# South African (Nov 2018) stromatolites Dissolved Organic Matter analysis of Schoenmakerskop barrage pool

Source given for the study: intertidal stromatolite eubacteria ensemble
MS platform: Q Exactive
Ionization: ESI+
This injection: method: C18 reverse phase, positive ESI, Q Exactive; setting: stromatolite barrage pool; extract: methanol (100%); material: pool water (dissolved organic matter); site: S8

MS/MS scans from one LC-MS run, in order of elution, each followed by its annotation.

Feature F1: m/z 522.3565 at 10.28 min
184.0732=100 <C5H15NO4P+>
236.1492=14
86.0965=9 <C5H12N+>
124.9998=5 <C2H6O4P+>
504.3683=5
Annotation: The ion is C26H53NO7P+. Class: Glycerophospholipids.

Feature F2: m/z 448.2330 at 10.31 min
230.0659=100 <C9H12NO6+>
191.1793=48 <C14H23+>
448.2323=35 <precursor>
420.2379=29 <C23H34NO6+ loss of CO>
189.1637=27 <C14H21+>
95.0855=22 <C7H11+>
184.0604=21 <C8H10NO4+>
430.2221=18 <C24H32NO6+ loss of H2O>
124.0392=16 <C6H6NO2+>
244.0815=16 <C10H14NO6+>
217.1950=15 <C16H25+>
177.1637=14 <C13H21+>
212.0552=12 <C9H10NO5+>
109.1011=11 <C8H13+>
194.0446=11 <C9H8NO4+>
202.0344=10 <C7H8NO6+>
121.1011=9
248.0401=9
133.1011=9
81.0700=9 <C6H9+>
135.1167=8 <C10H15+>
107.0855=8 <C8H11+>
204.0502=8 <C7H10NO6+>
203.1794=7 <C15H23+>
147.1167=7 <C11H15+>
119.0854=7 <C9H11+>
105.0698=7 <C8H9+>
227.1794=6 <C17H23+>
Annotation: Likely formula C24H33NO7 ([M+H]+, ion C24H34NO7+).

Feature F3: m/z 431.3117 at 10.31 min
145.0607=100 <C5H9N2O3+>
106.0498=47 <C3H8NO3+>
326.2688=34 <C19H36NO3+>
413.3043=32
298.2741=28 <C18H36NO2+>
280.2633=21 <C18H34NO+>
395.2936=16
116.0341=16 <C4H6NO3+>
95.0855=16 <C7H11+>
109.1012=14 <C8H13+>
81.0700=13 <C6H9+>
107.0855=11 <C8H11+>
121.1011=11
163.0713=10 <C5H11N2O4+>
133.1010=10
93.0699=9 <C7H9+>
145.1009=9 <C11H13+>
135.1167=9 <C10H15+>
97.1012=9 <C7H13+>
119.0856=8 <C9H11+>
123.1167=8 <C9H15+>
83.0856=7 <C6H11+>
159.1170=7 <C12H15+>
147.1165=7 <C11H15+>
105.0697=7 <C8H9+>
251.2367=6 <C17H31O+>
149.1325=6 <C11H17+>
85.0648=6 <C5H9O+>
Annotation: Likely formula C22H42N2O6 ([M+H]+, ion C22H43N2O6+).

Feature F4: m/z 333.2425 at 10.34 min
109.1011=100 <C8H13+>
151.1117=26 <C10H15O+>
333.2434=16 <precursor>
127.1117=12 <C8H15O+>
301.2166=11 <C20H29O2+ loss of CH4O>
81.0700=11 <C6H9+>
119.0854=10 <C9H11+>
95.0855=9 <C7H11+>
107.0855=9 <C8H11+>
93.0698=9 <C7H9+>
145.1011=9 <C11H13+>
121.1010=8
133.1010=7
105.0699=7 <C8H9+>
147.1166=7 <C11H15+>
85.0648=7 <C5H9O+>
221.1536=7 <C14H21O2+>
315.1956=6
123.1166=5 <C9H15+>
95.0491=5 <C6H7O+>
135.0804=5 <C9H11O+>
131.0855=5 <C10H11+>
301.1802=5
109.0648=5 <C7H9O+>
159.1168=5 <C12H15+>
91.0542=5 <C7H7+>
83.0492=5 <C5H7O+>
191.1429=5 <C13H19O+>
Annotation: The ion is C21H33O3+.

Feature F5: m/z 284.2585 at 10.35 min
224.2372=100 <C15H30N+ loss of C2H4O2>
225.2212=88 <C15H29O+ loss of C2H5NO>
284.2584=39 <precursor>
242.2477=21 <C15H32NO+ loss of C2H2O>
95.0855=17 <C7H11+>
266.2476=16 <C17H32NO+ loss of H2O>
81.0700=6 <C6H9+>
109.1011=5 <C8H13+>
83.0856=3
Annotation: Likely formula C17H33NO2 ([M+H]+, ion C17H34NO2+).
Chance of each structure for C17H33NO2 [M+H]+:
  CCCCCCCCCCCC(=O)CCCNC(C)=O (in silico) (16%)
  none of these (84%)

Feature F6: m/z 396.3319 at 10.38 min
89.0597=100 <C4H9O2+>
133.0859=62
379.3053=31 <C20H43O6+ loss of NH3>
239.1488=30 <C10H23O6+>
85.1012=22 <C6H13+>
177.1122=12 <C8H17O4+>
229.2161=7
151.0965=5 <C6H15O4+>
83.0856=4 <C6H11+>
195.1225=4
107.0854=3
109.1012=3
95.0855=3
141.1637=3
81.0699=3
Annotation: Likely formula C20H42O6 ([M+NH4]+, ion C20H46NO6+).
Chance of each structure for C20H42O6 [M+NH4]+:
  2-[2-[2-[2-(2-decoxyethoxy)ethoxy]ethoxy]ethoxy]ethanol, CCCCCCCCCCOCCOCCOCCOCCOCCO (52%)
  CCCCC(C)CCCCOCCOCCOCCOCCOCCO (6%)
  CCCCCCC(C)CCOCCOCCOCCOCCOCCO (5%)
  CC(C)CCCCCCCOCCOCCOCCOCCOCCO (4%)
  CCCCCC(C)CCCOCCOCCOCCOCCOCCO (4%)
  none of these (29%)

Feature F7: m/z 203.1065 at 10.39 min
161.0960=100 <C11H13O+ loss of C2H2O>
185.1324=58
203.1067=57 <precursor>
170.1089=25
175.1116=21 <C12H15O+ loss of CO>
133.1011=17
157.1012=12 <C12H13+ loss of CH2O2>
119.0855=10 <C9H11+ loss of C4H4O2>
105.0698=9 <C8H9+ loss of C5H6O2>
147.1167=9 <C11H15+ loss of C2O2>
161.1322=8
95.0855=5 <C7H11+>
109.1012=4
143.0854=3
159.1169=3
Annotation: The ion is C13H15O2+.

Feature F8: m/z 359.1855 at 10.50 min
231.1379=100 <C15H19O2+>
259.1327=89 <C16H19O3+>
199.1115=75 <C14H15O+>
83.0492=69 <C5H7O+>
171.1168=19 <C13H15+>
227.1066=17 <C15H15O2+>
121.1010=12
95.0855=11 <C7H11+>
93.0699=11 <C7H9+>
107.0855=11 <C8H11+>
81.0700=11 <C6H9+>
119.0854=11 <C9H11+>
109.1012=11 <C8H13+>
147.1167=11 <C11H15+>
143.0854=10 <C11H11+>
277.1430=10 <C16H21O4+ loss of C5H6O>
145.1010=10 <C11H13+>
121.0647=10 <C8H9O+>
359.1836=9 <precursor>
201.1272=9 <C14H17O+>
105.0698=9 <C8H9+>
133.1009=8
157.1011=7 <C12H13+>
159.1168=7 <C12H15+>
149.0961=7 <C10H13O+>
109.0647=6 <C7H9O+>
341.2102=6
131.0855=6 <C10H11+>
Annotation: The ion is C21H27O5+.

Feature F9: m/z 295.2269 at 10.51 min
277.2162=100 <C18H29O2+ loss of H2O>
263.1643=99
113.0960=89 <C7H13O+>
85.1012=88 <C6H13+>
95.0855=83 <C7H11+>
109.1012=62 <C8H13+>
81.0700=53 <C6H9+>
107.0855=51 <C8H11+>
121.1011=48
85.0648=46 <C5H9O+>
93.0698=43 <C7H9+>
133.1010=39
133.0647=36 <C9H9O+>
135.1166=36 <C10H15+>
123.1167=35 <C9H15+>
119.0854=35 <C9H11+>
151.1117=32 <C10H15O+>
147.1167=31 <C11H15+>
165.1274=29 <C11H17O+>
165.1637=29 <C12H21+>
219.1378=27
222.1208=26
149.1326=25 <C11H17+>
105.0698=24 <C8H9+>
83.0857=23 <C6H11+>
161.1324=21 <C12H17+>
137.0960=21 <C9H13O+>
295.2280=20 <precursor>
Annotation: The ion is C18H31O3+.

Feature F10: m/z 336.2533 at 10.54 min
177.1637=100 <C13H21+>
95.0855=45 <C7H11+>
121.1011=42
119.0855=27 <C9H11+>
301.2161=26 <C20H29O2+ loss of H2O + NH3>
125.0596=24 <C7H9O2+>
319.2265=24 <C20H31O3+ loss of NH3>
133.1011=24
143.0702=23 <C7H11O3+>
149.1325=22 <C11H17+>
107.0855=20 <C8H11+>
97.0648=19 <C6H9O+>
81.0700=19 <C6H9+>
109.1012=17 <C8H13+>
93.0699=15 <C7H9+>
179.1065=13 <C11H15O2+>
187.1479=11 <C14H19+>
173.1324=11 <C13H17+>
113.0596=11 <C6H9O2+>
159.1169=11 <C12H15+>
123.1167=10 <C9H15+>
161.1324=9 <C12H17+>
147.1167=9 <C11H15+>
105.0699=8 <C8H9+>
135.1167=8 <C10H15+>
241.1953=8 <C18H25+ loss of C2H9NO3>
145.1010=7 <C11H13+>
185.1324=6
Annotation: The ion is C20H34NO3+.

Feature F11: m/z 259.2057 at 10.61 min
259.2060=100 <precursor>
201.1637=70 <C15H21+ loss of C3H6O>
241.1949=44 <C18H25+ loss of H2O>
95.0855=41 <C7H11+>
119.0855=33 <C9H11+>
159.1169=28 <C12H15+>
145.1011=28 <C11H13+>
107.0854=27 <C8H11+>
133.1010=25
147.1167=23 <C11H15+>
185.1323=22 <C14H17+ loss of C4H10O>
109.1011=22 <C8H13+>
121.1011=20
173.1325=19 <C13H17+ loss of C5H10O>
171.1169=18 <C13H15+ loss of C5H12O>
93.0698=17 <C7H9+>
105.0699=17 <C8H9+>
81.0700=16 <C6H9+>
157.1012=16 <C12H13+>
199.1481=16 <C15H19+ loss of C3H8O>
135.1167=14 <C10H15+>
131.0855=11 <C10H11+>
143.0856=10 <C11H11+>
161.1325=10 <C12H17+ loss of C6H10O>
203.1433=8 <C14H19O+ loss of C4H8>
175.1484=7 <C13H19+ loss of C5H8O>
213.1636=7 <C16H21+ loss of C2H6O>
177.1273=7 <C12H17O+ loss of C6H10>
Annotation: The ion is C18H27O+.

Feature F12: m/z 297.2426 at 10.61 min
95.0855=100 <C7H11+>
279.2325=90 <C18H31O2+ loss of H2O>
81.0700=76 <C6H9+>
109.1012=62 <C8H13+>
121.1011=52
107.0855=46 <C8H11+>
139.1116=44 <C9H15O+>
93.0698=40 <C7H9+>
133.1011=39
135.1167=35 <C10H15+>
123.1168=35 <C9H15+>
83.0856=34 <C6H11+>
97.1011=30 <C7H13+>
119.0855=28 <C9H11+>
279.1753=28
95.0491=24 <C6H7O+>
145.1012=23 <C11H13+>
109.0648=23 <C7H9O+>
183.1377=22 <C11H19O2+>
193.1587=22 <C13H21O+>
149.1325=22 <C11H17+>
105.0699=22 <C8H9+>
173.1323=21
159.1169=19 <C12H15+>
97.0647=19 <C6H9O+>
123.0806=19 <C8H11O+>
149.0963=18 <C10H13O+>
251.2367=17 <C17H31O+ loss of CH2O2>
Annotation: The ion is C18H33O3+.

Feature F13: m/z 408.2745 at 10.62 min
93.0699=100 <C7H9+>
107.0855=84 <C8H11+>
121.1012=69
149.1325=63 <C11H17+>
81.0700=57 <C6H9+>
109.1012=52 <C8H13+>
253.1950=48
95.0855=46 <C7H11+>
241.2161=45 <C15H29O2+>
159.1168=39 <C12H15+>
119.0854=36 <C9H11+>
133.1011=35
145.1011=35 <C11H13+>
281.1900=32 <C20H25O+>
123.1167=32 <C9H15+>
157.1012=31 <C12H13+>
165.0909=31 <C10H13O2+>
147.1166=30 <C11H15+>
105.0699=30 <C8H9+>
173.1328=25 <C13H17+>
125.0962=22 <C8H13O+>
109.0648=22 <C7H9O+>
135.1165=21 <C10H15+>
149.0962=20 <C10H13O+>
183.1165=20 <C14H15+>
79.0544=19 <C6H7+>
131.0856=19 <C10H11+>
95.0491=18 <C6H7O+>
Annotation: Likely formula C23H34O5 ([M+NH4]+, ion C23H38NO5+).

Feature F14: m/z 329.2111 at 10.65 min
329.2105=100 <precursor>
95.0855=40 <C7H11+>
165.0909=39 <C10H13O2+>
119.0855=38 <C9H11+>
191.0700=32 <C11H11O3+>
81.0700=32 <C6H9+>
93.0699=31 <C7H9+>
121.1010=29
105.0698=25 <C8H9+>
159.1166=24 <C12H15+>
107.0855=24 <C8H11+>
145.1010=23 <C11H13+>
109.1012=23 <C8H13+>
147.1167=22 <C11H15+>
133.1010=22
123.1167=21 <C9H15+>
157.1010=19 <C12H13+>
297.1850=19 <C20H25O2+ loss of CH4O>
171.1167=17 <C13H15+>
207.1012=16 <C12H15O3+>
131.0854=16 <C10H11+>
173.1322=16 <C13H17+>
185.1324=14 <C14H17+>
311.2003=13 <C21H27O2+ loss of H2O>
135.1168=13 <C10H15+>
269.1895=12 <C19H25O+ loss of C2H4O2>
109.0648=12 <C7H9O+>
85.0648=12 <C5H9O+>
Annotation: The ion is best explained as C21H29O3+.

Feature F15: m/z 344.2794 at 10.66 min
76.0395=100 <C2H6NO2+>
326.2690=34 <C19H36NO3+ loss of H2O>
121.1011=18
95.0855=17 <C7H11+>
81.0700=17 <C6H9+>
135.1167=15 <C10H15+>
97.1011=14 <C7H13+>
83.0856=13 <C6H11+>
233.2263=11 <C17H29+>
109.1011=10 <C8H13+>
89.0597=8
107.0855=8 <C8H11+>
111.1167=8 <C8H15+>
251.2369=7 <C17H31O+ loss of C2H7NO3>
93.0699=7 <C7H9+>
149.1323=7 <C11H17+>
295.2263=6 <C18H31O3+ loss of CH7NO>
123.1167=6 <C9H15+>
277.2163=5 <C18H29O2+ loss of CH9NO2>
133.0858=5
97.0648=5 <C6H9O+>
79.0542=4
137.1325=4
163.1481=4
85.1012=4
Annotation: The ion is C19H38NO4+.

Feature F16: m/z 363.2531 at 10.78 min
261.1848=100 <C17H25O2+>
85.0649=16 <C5H9O+>
95.0855=14 <C7H11+>
81.0700=13 <C6H9+>
109.1012=13 <C8H13+>
193.1221=13 <C12H17O2+>
109.0648=12 <C7H9O+>
121.1011=11
363.2496=11 <precursor>
107.0855=11 <C8H11+>
93.0699=10 <C7H9+>
119.0854=10 <C9H11+>
151.0751=9 <C9H11O2+>
133.1010=9
105.0698=8 <C8H9+>
345.2421=8 <C22H33O3+ loss of H2O>
331.2260=7 <C21H31O3+ loss of CH4O>
123.1167=7 <C9H15+>
145.1010=7 <C11H13+>
125.0960=7 <C8H13O+>
159.1166=7 <C12H15+>
147.1166=7 <C11H15+>
135.1167=6 <C10H15+>
75.0442=6 <C3H7O2+>
135.0803=6 <C9H11O+>
149.1323=5 <C11H17+>
173.1320=5 <C13H17+>
157.1014=5 <C12H13+>
Annotation: The ion is C22H35O4+.

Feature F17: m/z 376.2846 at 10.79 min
95.0855=100 <C7H11+>
147.1167=90 <C11H15+>
109.1012=89 <C8H13+>
107.0855=86 <C8H11+>
113.0596=84 <C6H9O2+>
119.0854=80 <C9H11+>
295.2266=69 <C18H31O3+ loss of C5H7N>
81.0700=64 <C6H9+>
95.0491=60 <C6H7O+>
133.1010=59
127.0753=58 <C7H11O2+>
105.0698=54 <C8H9+>
149.0960=54 <C10H13O+>
93.0698=53 <C7H9+>
85.0648=52 <C5H9O+>
145.1010=49 <C11H13+>
109.0647=46 <C7H9O+>
159.1168=46 <C12H15+>
121.1011=43
157.1012=43 <C12H13+>
165.1274=42 <C11H17O+>
171.1167=41 <C13H15+>
131.0853=37 <C10H11+>
173.1324=30 <C13H17+>
99.0440=29 <C5H7O2+>
265.1953=29 <C20H25+>
277.2167=28 <C18H29O2+ loss of C5H9NO>
283.2052=28 <C20H27O+ loss of C3H11NO2>
Annotation: Likely formula C23H34O3 ([M+NH4]+, ion C23H38NO3+).

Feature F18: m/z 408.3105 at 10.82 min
227.2002=100 <C14H27O2+>
136.0617=85
107.0854=51 <C8H11+>
95.0855=50 <C7H11+>
109.1011=45 <C8H13+>
81.0700=40 <C6H9+>
121.1011=35
241.2162=35 <C15H29O2+>
93.0698=34 <C7H9+>
408.3099=34 <precursor>
390.3000=33 <C24H40NO3+ loss of H2O>
119.0854=27 <C9H11+>
133.1010=26
125.0961=25 <C8H13O+>
105.0698=25 <C8H9+>
145.1010=23 <C11H13+>
123.1167=22 <C9H15+>
147.1166=21 <C11H15+>
159.1166=21 <C12H15+>
135.1166=21 <C10H15+>
173.1326=18 <C13H17+>
85.0648=17 <C5H9O+>
157.1012=16 <C12H13+>
161.1325=16 <C12H17+>
83.0855=15 <C6H11+>
109.0647=15 <C7H9O+>
163.1477=15 <C12H19+>
149.1329=14 <C11H17+>
Annotation: The ion is C24H42NO4+.

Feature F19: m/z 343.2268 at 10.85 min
343.2271=100 <precursor>
199.1479=16 <C15H19+>
147.1167=16 <C11H15+>
283.2054=11 <C20H27O+ loss of C2H4O2>
95.0856=11 <C7H11+>
159.1168=11 <C12H15+>
133.1011=10
185.1323=10 <C14H17+>
171.1167=10 <C13H15+>
119.0855=10 <C9H11+>
107.0855=10 <C8H11+>
121.1010=10
161.1324=10 <C12H17+>
109.1011=9 <C8H13+>
81.0700=9 <C6H9+>
173.1323=8 <C13H17+>
311.1995=8
145.1011=8 <C11H13+>
121.0647=8 <C8H9O+>
93.0698=7 <C7H9+>
259.1330=7
105.0699=7 <C8H9+>
255.2105=6 <C19H27+ loss of C3H4O3>
135.1168=6 <C10H15+>
157.1011=6 <C12H13+>
187.1476=6 <C14H19+>
123.1170=5 <C9H15+>
125.0960=5
Annotation: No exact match. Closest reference: 7-hydroxy-10-(hydroxymethyl)-4,8,11,15-tetramethylbicyclo[11.2.0]pentadeca-4,8,14-trien-6-one, CC1=CC(=O)C(O)C(C)=CC(CO)C(C)CC2C=C(C)C2CC1 ([M+H-H2O]+ 301.2162), shifted by +42.0106 (+C2H2O). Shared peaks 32, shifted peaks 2. That gives C22H31O3+. Probably an acetyl group added; the site is not known. The formula is firmer than the structure.

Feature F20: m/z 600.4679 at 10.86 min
89.0597=100 <C4H9O2+>
133.0858=55
177.1122=19 <C8H17O4+>
85.1013=18 <C6H13+>
105.0698=15 <C8H9+>
236.1487=8 <C10H22NO5+>
107.0854=8 <C8H11+>
81.0700=8 <C6H9+>
95.0856=8 <C7H11+>
119.0857=8 <C9H11+>
117.0909=7 <C6H13O2+>
159.1167=7 <C12H15+>
257.2478=7 <C16H33O2+>
87.0439=7 <C4H7O2+>
583.4414=6 <C30H63O10+ loss of NH3>
145.1012=6 <C11H13+>
109.0647=6 <C7H9O+>
93.0698=6 <C7H9+>
446.3475=5
109.1011=5 <C8H13+>
95.0491=5 <C6H7O+>
147.1167=5 <C11H15+>
135.0802=5 <C9H11O+>
301.2743=5 <C18H37O3+>
415.2524=5 <C18H39O10+>
97.1009=5 <C7H13+>
121.1012=5
123.1164=4 <C9H15+>
Annotation: Polidocanol, CCCCCCCCCCCCOCCOCCOCCOCCOCCOCCOCCOCCOCCO or a close isomer (C30H62O10, [M+NH4]+).
Chance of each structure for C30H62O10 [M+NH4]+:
  Polidocanol, CCCCCCCCCCCCOCCOCCOCCOCCOCCOCCOCCOCCOCCO (18%)
  none of these (82%)

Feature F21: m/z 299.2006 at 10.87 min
299.2003=100 <precursor>
111.1168=34 <C8H15+>
145.1011=29 <C11H13+>
123.1167=22 <C9H15+>
281.1898=20 <C20H25O+ loss of H2O>
95.0855=18 <C7H11+>
197.1322=16 <C15H17+>
157.1011=16 <C12H13+>
253.1948=16 <C19H25+ loss of CH2O2>
121.1011=14
109.1012=14 <C8H13+>
227.1431=12 <C16H19O+ loss of C4H8O>
159.1166=12 <C12H15+>
171.1166=12 <C13H15+>
199.1478=11 <C15H19+>
119.0855=11 <C9H11+>
211.1123=11 <C15H15O+ loss of C5H12O>
81.0700=11 <C6H9+>
183.1166=10 <C14H15+>
107.0854=10 <C8H11+>
239.1793=10 <C18H23+ loss of C2H4O2>
243.1380=10 <C16H19O2+ loss of C4H8>
189.0904=10 <C12H13O2+>
203.1062=10 <C13H15O2+ loss of C7H12>
225.1277=10 <C16H17O+ loss of C4H10O>
211.1479=10 <C16H19+ loss of C4H8O2>
131.0856=10 <C10H11+>
133.1011=9
Annotation: The ion is C20H27O2+.

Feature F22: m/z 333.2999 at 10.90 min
89.0597=100
151.0964=57 <C6H15O4+>
85.1012=53 <C6H13+>
133.0858=20
163.1117=7
301.2158=7
221.1201=7
81.0700=6 <C6H9+>
107.0703=5 <C4H11O3+>
95.0855=5 <C7H11+>
107.0855=5 <C8H11+>
109.1011=5 <C8H13+>
119.0855=5 <C9H11+>
121.1011=4
91.0541=4 <C7H7+>
315.2318=4
93.0699=4
123.0804=3
123.1165=3
99.1167=3
108.9952=3
85.0648=3
133.1006=3
Annotation: The ion is C19H41O4+. Class: Organooxygen compounds.
